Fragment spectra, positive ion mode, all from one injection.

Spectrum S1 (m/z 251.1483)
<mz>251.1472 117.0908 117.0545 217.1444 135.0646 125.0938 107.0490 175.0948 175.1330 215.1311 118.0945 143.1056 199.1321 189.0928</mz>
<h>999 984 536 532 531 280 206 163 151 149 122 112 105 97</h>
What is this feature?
Ion C11H23O6+, likely [M+H]+ of C11H22O6; structure open. Confidence 0.90. Observed at 2.7 min.
Annotated peaks: 107.0490 C7H7O+ loss of C4H16O5; 117.0545 C5H9O3+ loss of C6H14O3; 117.0908 C6H13O2+ loss of C5H10O4; 135.0646 C5H11O4+ loss of C6H12O2; 143.1056 C8H15O2+ loss of C3H8O4; 175.1330 C9H19O3+ loss of C2H4O3; 251.1472 precursor

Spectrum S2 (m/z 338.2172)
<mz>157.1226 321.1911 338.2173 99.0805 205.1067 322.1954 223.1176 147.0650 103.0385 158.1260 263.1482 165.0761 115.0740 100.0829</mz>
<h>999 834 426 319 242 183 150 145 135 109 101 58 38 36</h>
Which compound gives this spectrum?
Ion C15H32NO7+, likely [M+NH4]+ of C15H28O7; structure open. Confidence 0.98. Observed at 3.8 min.
Annotated peaks: 99.0805 C6H11O+; 103.0385 C4H7O3+; 147.0650 C6H11O4+ loss of C9H21NO3; 157.1226 C9H17O2+ loss of C6H15NO5; 165.0761 C6H13O5+ loss of C9H19NO2; 205.1067 C9H17O5+ loss of C6H15NO2; 223.1176 C9H19O6+ loss of C6H13NO; 263.1482 C12H23O6+ loss of C3H9NO; 321.1911 C15H29O7+ loss of NH3; 338.2173 precursor

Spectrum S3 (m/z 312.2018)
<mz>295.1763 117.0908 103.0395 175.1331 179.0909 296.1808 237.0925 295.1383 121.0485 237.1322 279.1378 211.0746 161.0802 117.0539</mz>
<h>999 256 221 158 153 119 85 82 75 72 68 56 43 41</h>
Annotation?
Ion C13H30NO7+, likely [M+NH4]+ of C13H26O7; structure open. Confidence 0.96. Observed at 2.9 min.
Annotated peaks: 103.0395 C4H7O3+; 117.0539 C5H9O3+ loss of C8H21NO4; 117.0908 C6H13O2+ loss of C7H17NO5; 121.0485 C4H9O4+ loss of C9H21NO3; 161.0802 C7H13O4+ loss of C6H17NO3; 175.1331 C9H19O3+ loss of C4H11NO4; 179.0909 C7H15O5+ loss of C6H15NO2; 237.1322 C10H21O6+ loss of C3H9NO; 295.1763 C13H27O7+ loss of NH3

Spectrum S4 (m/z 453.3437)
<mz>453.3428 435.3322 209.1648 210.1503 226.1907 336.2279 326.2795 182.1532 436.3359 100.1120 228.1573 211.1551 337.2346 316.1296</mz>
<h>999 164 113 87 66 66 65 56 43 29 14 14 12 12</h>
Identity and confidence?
Composition C24H45N4O4+; not identified further. Confidence 1.00. Observed at 3.1 min.
Annotated peaks: 100.1120 C6H14N+; 182.1532 C11H20NO+; 209.1648 C12H21N2O+; 210.1503 C12H20NO2+; 226.1907 C12H24N3O+; 326.2795 C18H36N3O2+ loss of C6H9NO2; 336.2279 C18H30N3O3+ loss of C6H15NO; 435.3322 C24H43N4O3+ loss of H2O; 453.3428 precursor

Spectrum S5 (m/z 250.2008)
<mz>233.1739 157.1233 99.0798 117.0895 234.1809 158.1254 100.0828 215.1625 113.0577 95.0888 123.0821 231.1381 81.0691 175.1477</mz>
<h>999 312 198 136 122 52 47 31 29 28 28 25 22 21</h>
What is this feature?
Ion C12H28NO4+, likely [M+NH4]+ of C12H24O4; structure open. Confidence 0.94. Observed at 3.8 min.
Annotated peaks: 99.0798 C6H11O+ loss of C6H17NO3; 157.1233 C9H17O2+ loss of C3H11NO2; 233.1739 C12H25O4+ loss of NH3

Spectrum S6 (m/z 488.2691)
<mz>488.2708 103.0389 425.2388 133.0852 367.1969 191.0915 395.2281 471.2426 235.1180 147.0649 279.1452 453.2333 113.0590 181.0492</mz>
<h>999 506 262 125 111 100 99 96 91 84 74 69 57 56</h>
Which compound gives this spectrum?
Ion C20H42NO12+, likely [M+NH4]+ of C20H38O12; structure open. Confidence 0.94. Observed at 3.1 min.
Annotated peaks: 103.0389 C4H7O3+; 113.0590 C6H9O2+; 133.0852 C6H13O3+; 147.0649 C6H11O4+; 181.0492 C9H9O4+; 191.0915 C8H15O5+; 235.1180 C10H19O6+; 279.1452 C12H23O7+; 367.1969 C16H31O9+ loss of C4H11NO3; 395.2281 C18H35O9+ loss of C2H7NO3; 425.2388 C19H37O10+ loss of CH5NO2; 453.2333 C20H37O11+ loss of H2O + NH3; 471.2426 C20H39O12+ loss of NH3; 488.2708 precursor

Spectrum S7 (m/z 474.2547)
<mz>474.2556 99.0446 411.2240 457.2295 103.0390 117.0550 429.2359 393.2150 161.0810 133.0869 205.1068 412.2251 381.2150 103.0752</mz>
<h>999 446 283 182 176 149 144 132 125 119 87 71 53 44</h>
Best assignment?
Ion C19H40NO12+, likely [M+NH4]+ of C19H36O12; structure open. Confidence 0.91. Observed at 2.9 min.
Annotated peaks: 99.0446 C5H7O2+; 103.0390 C4H7O3+; 103.0752 C5H11O2+; 117.0550 C5H9O3+; 133.0869 C6H13O3+; 161.0810 C7H13O4+; 205.1068 C9H17O5+; 411.2240 C18H35O10+ loss of CH5NO2; 429.2359 C18H37O11+ loss of CH3NO; 457.2295 C19H37O12+ loss of NH3; 474.2556 precursor

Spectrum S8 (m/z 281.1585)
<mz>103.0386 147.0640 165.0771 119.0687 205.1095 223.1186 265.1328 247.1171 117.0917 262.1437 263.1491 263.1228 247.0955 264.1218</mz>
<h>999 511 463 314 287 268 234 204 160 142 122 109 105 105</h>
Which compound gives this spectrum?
Composition C12H25O7+; not identified further. This ion alone may not settle the call. Confidence 0.91. Observed at 2.6 min.
Annotated peaks: 103.0386 C4H7O3+ loss of C8H18O4; 117.0917 C6H13O2+ loss of C6H12O5; 147.0640 C6H11O4+ loss of C6H14O3; 223.1186 C9H19O6+ loss of C3H6O; 247.1171 C11H19O6+ loss of CH6O; 263.1491 C12H23O6+ loss of H2O

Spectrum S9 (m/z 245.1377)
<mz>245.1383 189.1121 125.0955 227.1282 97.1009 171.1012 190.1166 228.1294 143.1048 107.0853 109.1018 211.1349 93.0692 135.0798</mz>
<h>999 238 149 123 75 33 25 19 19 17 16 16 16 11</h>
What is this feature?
Composition C12H21O5+; not identified further. Confidence 0.99. Observed at 3.0 min.
Annotated peaks: 93.0692 C7H9+ loss of C5H12O5; 97.1009 C7H13+ loss of C5H8O5; 107.0853 C8H11+ loss of C4H10O5; 109.1018 C8H13+ loss of C4H8O5; 125.0955 C8H13O+ loss of C4H8O4; 135.0798 C9H11O+ loss of C3H10O4; 171.1012 C9H15O3+ loss of C3H6O2; 189.1121 C9H17O4+ loss of C3H4O; 227.1282 C12H19O4+ loss of H2O; 245.1383 precursor

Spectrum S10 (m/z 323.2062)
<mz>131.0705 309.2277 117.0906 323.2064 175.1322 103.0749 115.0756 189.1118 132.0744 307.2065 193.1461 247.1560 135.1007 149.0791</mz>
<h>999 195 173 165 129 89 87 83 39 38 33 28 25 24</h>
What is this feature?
Ion C15H31O7+, likely [M+H]+ of C15H30O7; structure open. Confidence 0.96. Observed at 3.5 min.
Annotated peaks: 103.0749 C5H11O2+; 115.0756 C6H11O2+; 117.0906 C6H13O2+; 131.0705 C6H11O3+ loss of C9H20O4; 175.1322 C9H19O3+ loss of C6H12O4; 189.1118 C9H17O4+ loss of C6H14O3; 323.2064 precursor
Ranked candidates for C15H30O7 [M+H]+: CC(O)COC(C)COC(C)COC(C)COC(C)C(=O)O (in silico): 15%; CC(O)COC(C)COC(C)COC(C)COCCC(=O)O: 3%; other: 82%

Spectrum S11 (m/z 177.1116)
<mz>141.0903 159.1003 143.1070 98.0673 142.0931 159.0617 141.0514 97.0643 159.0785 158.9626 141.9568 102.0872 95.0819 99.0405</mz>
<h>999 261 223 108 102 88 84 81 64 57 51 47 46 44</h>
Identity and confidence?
Ion C8H17O4+, likely [M+H]+ of C8H16O4; structure open. Confidence 0.93. Observed at 1.0 min.
Annotated peaks: 97.0643 C6H9O+ loss of C2H8O3; 141.0903 C8H13O2+ loss of 2 H2O; 159.1003 C8H15O3+ loss of H2O

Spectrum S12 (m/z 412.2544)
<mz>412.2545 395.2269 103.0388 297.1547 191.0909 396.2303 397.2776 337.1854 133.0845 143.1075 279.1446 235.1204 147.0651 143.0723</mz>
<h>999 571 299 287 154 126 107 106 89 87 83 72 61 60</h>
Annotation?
Ion C18H38NO9+, likely [M+NH4]+ of C18H34O9; structure open. Confidence 0.93. Observed at 3.6 min.
Annotated peaks: 103.0388 C4H7O3+; 143.1075 C8H15O2+; 147.0651 C6H11O4+; 191.0909 C8H15O5+; 279.1446 C12H23O7+ loss of C6H15NO2; 297.1547 C12H25O8+ loss of C6H13NO; 337.1854 C15H29O8+ loss of C3H9NO; 395.2269 C18H35O9+ loss of NH3; 412.2545 precursor

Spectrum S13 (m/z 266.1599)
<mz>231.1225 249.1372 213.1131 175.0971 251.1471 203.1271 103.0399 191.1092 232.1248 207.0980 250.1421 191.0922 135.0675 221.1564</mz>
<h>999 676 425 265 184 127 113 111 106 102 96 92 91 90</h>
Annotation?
Composition C11H24NO6+; not identified further. This ion alone may not settle the call. Confidence 0.93. Observed at 2.8 min.
Annotated peaks: 103.0399 C4H7O3+ loss of C7H17NO3; 175.0971 C8H15O4+ loss of C3H9NO2; 191.0922 C8H15O5+ loss of C3H9NO; 203.1271 C10H19O4+ loss of CH5NO2; 213.1131 C11H17O4+ loss of 2 H2O + NH3; 231.1225 C11H19O5+ loss of H2O + NH3

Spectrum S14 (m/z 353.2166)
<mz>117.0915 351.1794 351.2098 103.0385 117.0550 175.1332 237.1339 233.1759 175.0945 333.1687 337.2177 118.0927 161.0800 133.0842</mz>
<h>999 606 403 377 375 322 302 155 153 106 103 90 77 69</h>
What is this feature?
Composition C16H33O8+; not identified further. This ion alone may not settle the call. Confidence 0.91. Observed at 3.4 min.
Annotated peaks: 103.0385 C4H7O3+; 117.0550 C5H9O3+; 117.0915 C6H13O2+; 161.0800 C7H13O4+ loss of C9H20O4; 175.1332 C9H19O3+ loss of C7H14O5; 233.1759 C12H25O4+ loss of C4H8O4; 237.1339 C10H21O6+ loss of C6H12O2

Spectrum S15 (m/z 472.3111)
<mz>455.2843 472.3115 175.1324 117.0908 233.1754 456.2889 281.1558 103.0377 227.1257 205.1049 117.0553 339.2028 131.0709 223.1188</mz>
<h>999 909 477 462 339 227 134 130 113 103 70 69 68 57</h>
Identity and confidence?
Ion C21H46NO10+, likely [M+NH4]+ of C21H42O10; structure open. Confidence 0.96. Observed at 3.9 min.
Annotated peaks: 103.0377 C4H7O3+; 117.0553 C5H9O3+; 117.0908 C6H13O2+; 131.0709 C6H11O3+; 175.1324 C9H19O3+; 223.1188 C9H19O6+; 233.1754 C12H25O4+; 339.2028 C15H31O8+ loss of C6H15NO2; 455.2843 C21H43O10+ loss of NH3; 472.3115 precursor

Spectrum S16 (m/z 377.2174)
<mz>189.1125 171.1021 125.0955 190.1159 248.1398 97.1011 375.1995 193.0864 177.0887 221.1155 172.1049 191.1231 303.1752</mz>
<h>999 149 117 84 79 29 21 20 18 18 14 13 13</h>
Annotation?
Composition C18H33O8+; not identified further. Confidence 1.00. Observed at 3.3 min.
Annotated peaks: 125.0955 C8H13O+; 171.1021 C9H15O3+; 189.1125 C9H17O4+ loss of C9H16O4

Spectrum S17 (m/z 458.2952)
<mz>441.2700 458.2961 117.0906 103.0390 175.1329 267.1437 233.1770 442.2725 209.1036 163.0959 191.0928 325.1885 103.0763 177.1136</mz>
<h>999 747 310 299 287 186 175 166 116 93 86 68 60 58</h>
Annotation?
Ion C20H44NO10+, likely [M+NH4]+ of C20H40O10; structure open. Confidence 0.97. Observed at 3.6 min.
Annotated peaks: 103.0390 C4H7O3+; 103.0763 C5H11O2+; 117.0906 C6H13O2+; 163.0959 C7H15O4+; 175.1329 C9H19O3+; 209.1036 C11H15NO3+•; 233.1770 C15H23NO+•; 267.1437 C11H23O7+ loss of C9H21NO3; 441.2700 C20H41O10+ loss of NH3; 458.2961 precursor

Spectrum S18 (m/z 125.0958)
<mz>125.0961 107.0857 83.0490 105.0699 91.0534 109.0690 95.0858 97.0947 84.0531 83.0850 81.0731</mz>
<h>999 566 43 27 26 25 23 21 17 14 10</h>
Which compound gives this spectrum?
Composition C8H13O+; not identified further. Confidence 1.00. Observed at 2.6 min.
Annotated peaks: 83.0490 C5H7O+ loss of C3H6; 91.0534 C7H7+ loss of CH6O; 95.0858 C7H11+ loss of CH2O; 107.0857 C8H11+ loss of H2O; 125.0961 precursor

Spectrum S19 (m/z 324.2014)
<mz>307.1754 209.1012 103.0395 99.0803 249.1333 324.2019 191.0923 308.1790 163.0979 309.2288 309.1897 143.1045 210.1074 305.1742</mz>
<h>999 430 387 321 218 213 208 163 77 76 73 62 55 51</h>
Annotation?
Ion C14H30NO7+, likely [M+NH4]+ of C14H26O7; structure open. Confidence 0.97. Observed at 3.4 min.
Annotated peaks: 99.0803 C6H11O+; 103.0395 C4H7O3+; 191.0923 C8H15O5+ loss of C6H15NO2; 209.1012 C8H17O6+ loss of C6H13NO; 249.1333 C11H21O6+ loss of C3H9NO; 307.1754 C14H27O7+ loss of NH3; 324.2019 precursor
Ranked candidates for C14H26O7 [M+NH4]+: C=CCOCC(C)OCCOCCOCCOCC(=O)O (in silico): 14%; other: 86%

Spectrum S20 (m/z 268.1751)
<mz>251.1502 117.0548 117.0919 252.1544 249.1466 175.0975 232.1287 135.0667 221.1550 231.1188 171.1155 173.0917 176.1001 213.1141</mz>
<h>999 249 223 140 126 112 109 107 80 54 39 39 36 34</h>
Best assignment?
Ion C11H26NO6+, likely [M+NH4]+ of C11H22O6; structure open. Confidence 0.94. Observed at 2.7 min.
Annotated peaks: 117.0548 C5H9O3+ loss of C6H17NO3; 117.0919 C6H13O2+ loss of C5H13NO4; 175.0975 C8H15O4+ loss of C3H11NO2; 251.1502 C11H23O6+ loss of NH3

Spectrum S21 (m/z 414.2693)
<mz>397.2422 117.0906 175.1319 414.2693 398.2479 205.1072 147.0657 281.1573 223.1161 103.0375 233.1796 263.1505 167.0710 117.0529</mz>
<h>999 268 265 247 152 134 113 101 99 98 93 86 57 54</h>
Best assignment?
Ion C18H40NO9+, likely [M+NH4]+ of C18H36O9; structure open. Confidence 0.95. Observed at 3.5 min.
Annotated peaks: 117.0906 C6H13O2+; 147.0657 C6H11O4+; 167.0710 C9H11O3+; 175.1319 C9H19O3+; 205.1072 C9H17O5+; 223.1161 C9H19O6+ loss of C9H21NO3; 281.1573 C12H25O7+ loss of C6H15NO2; 397.2422 C18H37O9+ loss of NH3; 414.2693 precursor

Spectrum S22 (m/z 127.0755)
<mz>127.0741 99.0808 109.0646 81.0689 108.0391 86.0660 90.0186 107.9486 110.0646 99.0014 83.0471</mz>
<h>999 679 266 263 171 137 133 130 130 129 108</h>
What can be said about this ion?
Ion C7H11O2+, likely [M+H]+ of C7H10O2; structure open. Confidence 0.97. Observed at 0.9 min.
Annotated peaks: 81.0689 C6H9+ loss of CH2O2; 99.0808 C6H11O+ loss of CO; 109.0646 C7H9O+ loss of H2O; 127.0741 precursor
Ranked candidates for C7H10O2 [M+H]+: 3-Methyl-1,2-cyclohexanedione, CC1CCCC(=O)C1=O: 23%; 3,4-Dimethyl-1,2-cyclopentanedione, CC1CC(=O)C(=O)C1C: 6%; [(1R,2S)-2-ethenyl-1-methylcyclopropyl] formate, C=CC1CC1(C)OC=O: 5%; other: 66%

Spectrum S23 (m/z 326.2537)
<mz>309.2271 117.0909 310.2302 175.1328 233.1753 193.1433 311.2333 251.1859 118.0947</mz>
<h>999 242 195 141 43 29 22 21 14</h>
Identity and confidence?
Ion C15H36NO6+, likely [M+NH4]+ of C15H32O6; structure open. Likely class: Organooxygen compounds. Confidence 0.99. Observed at 3.5 min.
Annotated peaks: 117.0909 C6H13O2+; 175.1328 C9H19O3+ loss of C6H17NO3; 233.1753 C12H25O4+ loss of C3H11NO2; 309.2271 C15H33O6+ loss of NH3
Ranked candidates for C15H32O6 [M+NH4]+: OCCCOCCCOCCCOCCCOCCCO: 35%; PPG (5), CC(O)COC(C)COC(C)COC(C)COC(C)CO: 14%; CC(O)COCC(C)OC(C)COCC(C)OC(C)CO: 5%; other: 46%

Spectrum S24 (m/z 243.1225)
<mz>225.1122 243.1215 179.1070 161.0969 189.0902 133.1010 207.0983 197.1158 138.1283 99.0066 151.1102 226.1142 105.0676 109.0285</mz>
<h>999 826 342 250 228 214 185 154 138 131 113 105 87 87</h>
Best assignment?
Composition C12H19O5+; not identified further. Confidence 1.00. Observed at 3.7 min.
Annotated peaks: 99.0066 C4H3O3+ loss of C8H16O2; 109.0285 C6H5O2+ loss of C6H14O3; 133.1010 C10H13+ loss of C2H6O5; 161.0969 C11H13O+ loss of CH6O4; 179.1070 C11H15O2+ loss of CH2O2 + H2O; 189.0902 C12H13O2+ loss of 3 H2O; 197.1158 C11H17O3+ loss of CH2O2; 225.1122 C12H17O4+ loss of H2O; 243.1215 precursor

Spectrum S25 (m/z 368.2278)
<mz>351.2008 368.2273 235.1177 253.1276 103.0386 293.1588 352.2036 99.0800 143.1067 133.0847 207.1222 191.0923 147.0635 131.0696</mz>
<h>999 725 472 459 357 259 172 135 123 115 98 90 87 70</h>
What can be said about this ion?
Ion C16H34NO8+, likely [M+NH4]+ of C16H30O8; structure open. Confidence 0.93. Observed at 3.5 min.
Annotated peaks: 99.0800 C6H11O+; 103.0386 C4H7O3+; 131.0696 C6H11O3+; 133.0847 C6H13O3+; 143.1067 C8H15O2+; 191.0923 C8H15O5+ loss of C8H19NO3; 207.1222 C9H19O5+ loss of C7H15NO3; 235.1177 C10H19O6+ loss of C6H15NO2; 253.1276 C10H21O7+ loss of C6H13NO; 293.1588 C13H25O7+ loss of C3H9NO; 351.2008 C16H31O8+ loss of NH3; 368.2273 precursor

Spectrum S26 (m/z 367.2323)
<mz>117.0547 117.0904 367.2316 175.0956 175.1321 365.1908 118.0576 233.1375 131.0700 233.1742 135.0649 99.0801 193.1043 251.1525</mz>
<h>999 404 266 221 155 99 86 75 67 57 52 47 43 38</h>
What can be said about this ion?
Ion C17H35O8+, likely [M+H]+ of C17H34O8; structure open. Confidence 0.98. Observed at 3.7 min.
Annotated peaks: 99.0801 C6H11O+; 117.0547 C5H9O3+; 117.0904 C6H13O2+; 131.0700 C6H11O3+; 135.0649 C5H11O4+; 175.0956 C8H15O4+ loss of C9H20O4; 175.1321 C9H19O3+ loss of C8H16O5; 233.1375 C11H21O5+ loss of C6H14O3; 233.1742 C12H25O4+ loss of C5H10O4; 367.2316 precursor
Ranked candidates for C17H34O8 [M+H]+: CC(CO)OCC(C)OCC(C)OCC(C)OCC(C)OCC(=O)O (in silico): 9%; CC(O)COC(C)COC(C)COC(C)COC(C)COCC(=O)O (in silico): 7%; other: 84%

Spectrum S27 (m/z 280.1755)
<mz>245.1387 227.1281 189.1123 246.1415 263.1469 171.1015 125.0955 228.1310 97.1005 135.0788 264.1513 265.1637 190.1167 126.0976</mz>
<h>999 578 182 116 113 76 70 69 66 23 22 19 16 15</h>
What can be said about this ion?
Ion C12H26NO6+, likely [M+NH4]+ of C12H22O6; structure open. Confidence 0.97. Observed at 3.2 min.
Annotated peaks: 97.1005 C7H13+ loss of C5H13NO6; 125.0955 C8H13O+ loss of C4H13NO5; 171.1015 C9H15O3+ loss of C3H11NO3; 189.1123 C9H17O4+ loss of C3H9NO2; 227.1281 C12H19O4+ loss of 2 H2O + NH3; 245.1387 C12H21O5+ loss of H2O + NH3; 263.1469 C12H23O6+ loss of NH3

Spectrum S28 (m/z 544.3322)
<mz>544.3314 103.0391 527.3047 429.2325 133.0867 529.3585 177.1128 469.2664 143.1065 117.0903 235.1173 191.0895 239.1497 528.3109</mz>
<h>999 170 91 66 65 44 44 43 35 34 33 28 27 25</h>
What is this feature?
Ion C24H50NO12+, likely [M+NH4]+ of C24H46O12; structure open. Confidence 0.92. Observed at 3.9 min.
Annotated peaks: 103.0391 C4H7O3+; 117.0903 C6H13O2+; 133.0867 C6H13O3+; 143.1065 C8H15O2+; 177.1128 C8H17O4+; 235.1173 C10H19O6+; 239.1497 C10H23O6+; 429.2325 C18H37O11+ loss of C6H13NO; 527.3047 C24H47O12+ loss of NH3; 544.3314 precursor

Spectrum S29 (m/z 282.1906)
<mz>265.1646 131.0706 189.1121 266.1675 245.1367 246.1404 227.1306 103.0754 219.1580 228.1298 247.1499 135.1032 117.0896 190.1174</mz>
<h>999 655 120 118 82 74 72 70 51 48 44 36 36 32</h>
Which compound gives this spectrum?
Ion C12H28NO6+, likely [M+NH4]+ of C12H24O6; structure open. Confidence 0.98. Observed at 3.1 min.
Annotated peaks: 103.0754 C5H11O2+ loss of C7H17NO4; 131.0706 C6H11O3+ loss of C6H17NO3; 189.1121 C9H17O4+ loss of C3H11NO2; 219.1580 C11H23O4+ loss of CH5NO2; 265.1646 C12H25O6+ loss of NH3
Ranked candidates for C12H24O6 [M+NH4]+: CC(O)COC(C)COC(C)COC(C)C(=O)O (in silico): 14%; other: 86%

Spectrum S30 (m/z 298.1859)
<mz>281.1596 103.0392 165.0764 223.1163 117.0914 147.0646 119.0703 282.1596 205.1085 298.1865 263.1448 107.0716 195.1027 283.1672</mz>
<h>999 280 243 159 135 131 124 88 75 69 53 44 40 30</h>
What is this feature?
Ion C12H28NO7+, likely [M+NH4]+ of C12H24O7; structure open. Likely class: Carboxylic acids and derivatives. Confidence 0.95. Observed at 2.5 min.
Annotated peaks: 103.0392 C4H7O3+ loss of C8H21NO4; 117.0914 C6H13O2+ loss of C6H15NO5; 119.0703 C5H11O3+ loss of C7H17NO4; 147.0646 C6H11O4+ loss of C6H17NO3; 165.0764 C6H13O5+ loss of C6H15NO2; 195.1027 C11H15O3+ loss of CH13NO4; 223.1163 C9H19O6+ loss of C3H9NO; 281.1596 C12H25O7+ loss of NH3; 298.1865 precursor

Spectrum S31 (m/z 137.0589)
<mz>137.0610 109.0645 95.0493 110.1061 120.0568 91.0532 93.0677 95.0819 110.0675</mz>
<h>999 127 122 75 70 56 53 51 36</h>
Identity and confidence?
Ion C8H9O2+, likely [M+H]+ of C8H8O2; structure open. Confidence 0.94. Observed at 2.0 min.
Annotated peaks: 91.0532 C7H7+ loss of CH2O2; 95.0493 C6H7O+ loss of C2H2O; 109.0645 C7H9O+ loss of CO; 120.0568 C8H8O+•; 137.0610 precursor
Ranked candidates for C8H8O2 [M+H]+: Phenylacetic acid, O=C(O)Cc1ccccc1: 21%; bicyclo[3.2.1]oct-6-ene-2,4-dione, O=C1CC(=O)C2C=CC1C2: 6%; 2-Methoxybenzaldehyde, COc1ccccc1C=O: 4%; 5-oxatricyclo[4.3.0.03,7]non-8-en-4-one, O=C1OC2C3C=CC2C1C3: 3%; other: 66%

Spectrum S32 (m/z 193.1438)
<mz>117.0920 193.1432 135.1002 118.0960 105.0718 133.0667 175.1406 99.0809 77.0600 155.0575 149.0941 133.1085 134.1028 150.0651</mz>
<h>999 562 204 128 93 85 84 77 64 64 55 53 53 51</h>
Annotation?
Ion C9H21O4+, likely [M+H]+ of C9H20O4; structure open. Confidence 0.90. Observed at 2.3 min.
Annotated peaks: 77.0600 C3H9O2+ loss of C6H12O2; 99.0809 C6H11O+ loss of C3H10O3; 117.0920 C6H13O2+ loss of C3H8O2; 135.1002 C6H15O3+ loss of C3H6O; 193.1432 precursor
Ranked candidates for C9H20O4 [M+H]+: CC(CO)OCCCOCCCO (in silico): 12%; 3-[3-(3-hydroxypropoxy)propoxy]propan-1-ol, OCCCOCCCOCCCO: 4%; other: 84%

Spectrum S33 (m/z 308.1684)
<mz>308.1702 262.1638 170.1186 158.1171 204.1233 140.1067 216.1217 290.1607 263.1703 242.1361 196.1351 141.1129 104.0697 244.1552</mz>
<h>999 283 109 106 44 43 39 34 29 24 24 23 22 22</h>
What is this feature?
Ion C13H26NO7+, likely [M+H]+ of C13H25NO7; structure open. Confidence 0.95. Observed at 0.8 min.
Annotated peaks: 104.0697 C4H10NO2+; 140.1067 C8H14NO+ loss of C5H12O6; 158.1171 C8H16NO2+ loss of C5H10O5; 170.1186 C9H16NO2+ loss of C4H10O5; 204.1233 C9H18NO4+ loss of C4H8O3; 216.1217 C10H18NO4+ loss of C3H8O3; 244.1552 C12H22NO4+ loss of CH2O2 + H2O; 262.1638 C12H24NO5+ loss of CH2O2; 290.1607 C13H24NO6+ loss of H2O; 308.1702 precursor
Ranked candidates for C13H25NO7 [M+H]+: O=C(O)CCCCCCC(NCC(O)C(O)CO)C(=O)O (in silico): 22%; other: 78%

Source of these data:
Instrument: maXis
Run type: blank
Dataset: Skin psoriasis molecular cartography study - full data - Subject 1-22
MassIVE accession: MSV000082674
